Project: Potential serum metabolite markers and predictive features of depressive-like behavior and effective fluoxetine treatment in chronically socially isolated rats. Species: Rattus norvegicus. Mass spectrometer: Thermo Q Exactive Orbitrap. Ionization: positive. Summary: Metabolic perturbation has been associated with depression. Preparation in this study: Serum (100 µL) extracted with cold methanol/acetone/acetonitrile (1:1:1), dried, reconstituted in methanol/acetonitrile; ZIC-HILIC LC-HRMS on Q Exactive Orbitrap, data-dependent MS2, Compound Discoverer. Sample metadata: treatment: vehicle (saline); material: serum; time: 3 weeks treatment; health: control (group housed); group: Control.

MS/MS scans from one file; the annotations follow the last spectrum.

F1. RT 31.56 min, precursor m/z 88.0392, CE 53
(58.9657,3)  (70.0290,5) [C3H4NO+ loss of H2O]  (70.0654,12)  (71.0130,100) [C3H3O2+ loss of NH3]  (88.0396,23) [C3H6NO2+ (precursor)]
F2. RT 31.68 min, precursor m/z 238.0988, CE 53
(91.9492,10)  (102.9983,9)  (125.0156,100) [C7H6Cl+ loss of C6H11NO]  (128.0621,11) [C10H8+•]  (238.0990,23) [C13H17ClNO+ (precursor)]
F3. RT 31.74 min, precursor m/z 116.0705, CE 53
(62.9374,8)  (70.0655,100) [C4H8N+ loss of CH2O2]  (71.0131,79) [C3H3O2+ loss of C2H7N]  (88.0395,56) [C3H6NO2+ loss of C2H4]  (116.0712,20) [C5H10NO2+ (precursor)]
F4. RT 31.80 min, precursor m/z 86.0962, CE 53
(56.0499,29) [C3H6N+ loss of C2H6]  (58.0656,25) [C3H8N+ loss of C2H4]  (71.0733,100)  (86.0967,82) [C5H12N+ (precursor)]
F5. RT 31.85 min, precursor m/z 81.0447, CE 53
(53.9979,18)  (54.0344,100) [C3H4N+ loss of HCN]  (59.9017,5)  (81.0451,47) [C4H5N2+ (precursor)]
F6. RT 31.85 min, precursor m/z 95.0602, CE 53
(50.9873,2)  (54.0344,100) [C3H4N+ loss of C2H3N]  (55.0422,4)  (78.9535,3)
F7. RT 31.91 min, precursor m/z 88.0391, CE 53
(56.9504,3)  (58.0656,3)  (70.0289,3)  (70.0654,11)  (71.0131,100) [C3H3O2+ loss of NH3]  (86.1053,3)  (88.0396,15) [C3H6NO2+ (precursor)]
F8. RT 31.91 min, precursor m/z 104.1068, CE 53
(58.0655,13) [C3H8N+ loss of C2H6O]  (60.0812,29) [C3H10N+ loss of C2H4O]  (96.0413,2)  (104.1073,100) [C5H14NO+ (precursor)]
F9. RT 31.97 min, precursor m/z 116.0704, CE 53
(55.0547,52) [C4H7+ loss of CH3NO2]  (58.0655,38) [C3H8N+ loss of C2H2O2]  (59.0499,22) [C3H7O+ loss of C2H3NO]  (72.0774,24)  (72.0810,100) [C4H10N+ loss of CO2]
F10. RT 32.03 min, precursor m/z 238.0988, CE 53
(52.9129,7)  (109.8728,7)  (125.0155,100) [C7H6Cl+ loss of C6H11NO]  (128.0621,10)  (129.0495,8)  (220.0878,11)  (238.1008,14) [C13H17ClNO+ (precursor)]
F11. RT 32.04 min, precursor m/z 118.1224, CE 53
(55.0548,64) [C4H7+ loss of C2H9NO]  (58.0655,23) [C3H8N+ loss of C3H8O]  (68.0919,21)  (72.0811,100) [C4H10N+ loss of C2H6O]  (78.8902,23)  (79.8814,25)  (85.8701,22)  (118.1227,31) [C6H16NO+ (precursor)]
F12. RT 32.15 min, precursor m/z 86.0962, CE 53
(56.0499,35) [C3H6N+ loss of C2H6]  (57.0578,15)  (58.0656,44) [C3H8N+ loss of C2H4]  (71.0732,86)  (86.0967,100) [C5H12N+ (precursor)]
F13. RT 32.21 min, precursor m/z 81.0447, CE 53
(53.9979,18)  (54.0344,100) [C3H4N+ loss of HCN]  (62.0767,6)  (81.0451,41) [C4H5N2+ (precursor)]
F14. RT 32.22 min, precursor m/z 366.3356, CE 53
(55.0548,30) [C4H7+]  (67.0546,100) [C5H7+]  (79.0544,30) [C6H7+]  (91.9491,31)
F15. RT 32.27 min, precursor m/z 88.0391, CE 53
(58.0656,6)  (58.9686,3)  (70.0290,5) [C3H4NO+ loss of H2O]  (70.0654,13)  (71.0131,100) [C3H3O2+ loss of NH3]  (88.0396,21) [C3H6NO2+ (precursor)]
F16. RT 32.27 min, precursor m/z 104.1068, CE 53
(56.0322,5)  (58.0656,18) [C3H8N+ loss of C2H6O]  (60.0813,31) [C3H10N+ loss of C2H4O]  (93.9104,5)  (104.1073,100) [C5H14NO+ (precursor)]
F17. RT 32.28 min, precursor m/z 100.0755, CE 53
(54.8918,10)  (58.0294,15) [C2H4NO+ loss of C3H6]  (60.0448,100) [C2H6NO+ loss of C3H4]  (65.8826,10)
F18. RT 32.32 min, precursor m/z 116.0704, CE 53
(55.0547,49) [C4H7+ loss of CH3NO2]  (57.0581,17)  (58.0657,43) [C3H8N+ loss of C2H2O2]  (59.0496,19) [C3H7O+ loss of C2H3NO]  (72.0810,100) [C4H10N+ loss of CO2]

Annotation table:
F1 (88.0392): Ion formula C3H6NO2+; adduct and structure open.
F2 (238.0988): Ion formula C13H17ClNO+; adduct and structure open. Class: Benzene and substituted derivatives.
F3 (116.0705): Likely formula C5H9NO2 ([M+H]+, ion C5H10NO2+).
F4 (86.0962): Ion formula C5H12N+; adduct and structure open. Class: Organonitrogen compounds.
F5 (81.0447): Ion formula C4H5N2+; adduct and structure open.
Possible structures for C4H4N2 [M+H]+ (probability): Pyrimidine, c1cncnc1: 9%; Pyrazine, c1cnccn1: 7%; other: 84%
F6 (95.0602): Ion formula C5H7N2+; adduct and structure open.
F7 (88.0391): Ion formula C3H6NO2+; adduct and structure open.
F8 (104.1068): Ion formula C5H14NO+; adduct and structure open. Class: Organonitrogen compounds.
F9 (116.0704): Ion formula C5H10NO2+; adduct and structure open.
F10 (238.0988): Ion formula C13H17ClNO+; adduct and structure open. Class: Benzene and substituted derivatives.
F11 (118.1224): Ion formula C6H16NO+; adduct and structure open.
F12 (86.0962): Ion formula C5H12N+; adduct and structure open. Class: Organonitrogen compounds.
F13 (81.0447): Ion formula C4H5N2+; adduct and structure open.
Possible structures for C4H4N2 [M+H]+ (probability): Pyrimidine, c1cncnc1: 14%; Pyrazine, c1cnccn1: 7%; other: 79%
F14 (366.3356): Ion formula C23H44NO2+; adduct and structure open.
F15 (88.0391): Ion formula C3H6NO2+; adduct and structure open.
F16 (104.1068): Ion formula C5H14NO+; adduct and structure open. Class: Organonitrogen compounds.
F17 (100.0755): Ion formula C5H10NO+; adduct and structure open.
F18 (116.0704): Ion formula C5H10NO2+; adduct and structure open.
